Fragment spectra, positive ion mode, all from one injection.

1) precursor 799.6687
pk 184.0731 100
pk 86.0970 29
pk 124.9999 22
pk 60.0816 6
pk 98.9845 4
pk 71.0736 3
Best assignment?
Fragments are those of a sphingomyelin. Mass fits SM 41:2;O2, C46H91N2O6P, as [M+H]+. RT = 13.1 min CE 40.
Fragment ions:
  184.0731 C5H15NO4P+
  124.9999 C2H6O4P+
  86.0970 C5H12N+
  60.0816 C3H10N+

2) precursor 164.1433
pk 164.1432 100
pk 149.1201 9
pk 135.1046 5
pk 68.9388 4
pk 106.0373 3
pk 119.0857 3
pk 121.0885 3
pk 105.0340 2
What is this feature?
C11H18N+; most likely C11H17N as [M+H]+. No structure assigned. (p = 0.92). RT = 13.2 min CE 40.
Fragment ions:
  164.1432 precursor
  149.1201 C10H15N+•
  135.1046 C9H13N+•
  121.0885 C8H11N+•
  119.0857 C9H11+

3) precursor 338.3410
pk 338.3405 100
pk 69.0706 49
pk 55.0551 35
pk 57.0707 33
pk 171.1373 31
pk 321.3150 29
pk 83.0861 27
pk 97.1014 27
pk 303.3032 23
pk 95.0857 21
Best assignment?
C22H43NO, [M+H]+: FA 22:1 amide or an isomer (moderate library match). The chain is known only by its carbons and double bonds. Compound class: fatty acid amide. RT = 13.2 min CE 40.
Fragment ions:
  338.3405 precursor
  321.3150 C22H41O+
  97.1014 C7H13+
  95.0857 C7H11+
  83.0861 C6H11+
  69.0706 C5H9+
  57.0707 C4H9+
  55.0551 C4H7+

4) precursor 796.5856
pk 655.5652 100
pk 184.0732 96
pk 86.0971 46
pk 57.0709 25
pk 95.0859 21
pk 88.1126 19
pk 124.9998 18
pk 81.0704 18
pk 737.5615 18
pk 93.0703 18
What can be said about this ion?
Composition C45H83NO8P+; not identified further. Likely class: Glycerophospholipids. (p = 0.95). RT = 13.2 min CE 40.
Fragment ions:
  655.5652 C43H75O4+
  184.0732 C5H15NO4P+
  124.9998 C2H6O4P+
  95.0859 C7H11+
  93.0703 C7H9+
  88.1126 C5H14N+
  86.0971 C5H12N+
  81.0704 C6H9+
  57.0709 C4H9+

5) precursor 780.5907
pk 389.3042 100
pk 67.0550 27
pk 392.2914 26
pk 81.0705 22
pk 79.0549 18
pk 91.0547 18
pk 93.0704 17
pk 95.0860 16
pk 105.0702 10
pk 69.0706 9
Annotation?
Composition C45H83NO7P+; not identified further. Likely class: Glycerophospholipids. (p = 1.00). RT = 13.2 min CE 40.
Fragment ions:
  392.2914 C24H40O4+•
  389.3042 C25H41O3+
  105.0702 C8H9+
  95.0860 C7H11+
  93.0704 C7H9+
  91.0547 C7H7+
  81.0705 C6H9+
  79.0549 C6H7+
  69.0706 C5H9+
  67.0550 C5H7+

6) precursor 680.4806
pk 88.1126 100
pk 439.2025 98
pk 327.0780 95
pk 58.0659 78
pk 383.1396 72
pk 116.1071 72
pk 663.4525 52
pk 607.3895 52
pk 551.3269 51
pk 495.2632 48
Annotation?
Composition C42H67NO4P+; not identified further. Another ion of the same compound would help confirm this. (p = 0.98). RT = 13.1 min CE 40.
Fragment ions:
  663.4525 C42H64O4P+
  607.3895 C38H56O4P+
  439.2025 C26H32O4P+
  327.0780 C18H16O4P+

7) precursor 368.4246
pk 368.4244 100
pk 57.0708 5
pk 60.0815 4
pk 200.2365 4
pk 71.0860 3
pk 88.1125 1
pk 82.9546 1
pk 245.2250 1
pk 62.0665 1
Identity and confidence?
Composition C25H54N+; not identified further. Likely class: Organonitrogen compounds. (p = 0.96). RT = 13.1 min CE 40.
Fragment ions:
  368.4244 precursor
  88.1125 C5H14N+
  71.0860 C5H11+
  60.0815 C3H10N+
  57.0708 C4H9+

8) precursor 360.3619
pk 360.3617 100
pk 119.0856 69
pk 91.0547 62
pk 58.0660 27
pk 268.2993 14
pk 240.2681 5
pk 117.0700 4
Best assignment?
C25H46N+; most likely C25H46N as [M]+. No structure assigned. Likely class: Benzene and substituted derivatives. (p = 0.97). RT = 13.2 min CE 40.
Fragment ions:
  360.3617 precursor
  268.2993 C18H38N+
  240.2681 C16H34N+
  119.0856 C9H11+
  117.0700 C9H9+
  91.0547 C7H7+
  58.0660 C3H8N+
Possible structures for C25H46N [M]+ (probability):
  (4-ethylphenyl)methyl-dimethyl-tetradecylazanium, CCCCCCCCCCCCCC[N+](C)(C)Cc1ccc(CC)cc1, p=0.49
  Cetalkonium, CCCCCCCCCCCCCCCC[N+](C)(C)Cc1ccccc1, p=0.13
  other, p=0.38

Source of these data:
Sample origin: Mus musculus
Acquired on: Thermo Q Exactive Plus Orbitrap
Treatment: transverse aortic constriction
Time: 3 days post-surgery
Method: positive ion mode, reversed phase C18
Genotype: Fgf21 floxed control (wild type)
Material: heart
Sample: timepoint: 3 Days
Dataset: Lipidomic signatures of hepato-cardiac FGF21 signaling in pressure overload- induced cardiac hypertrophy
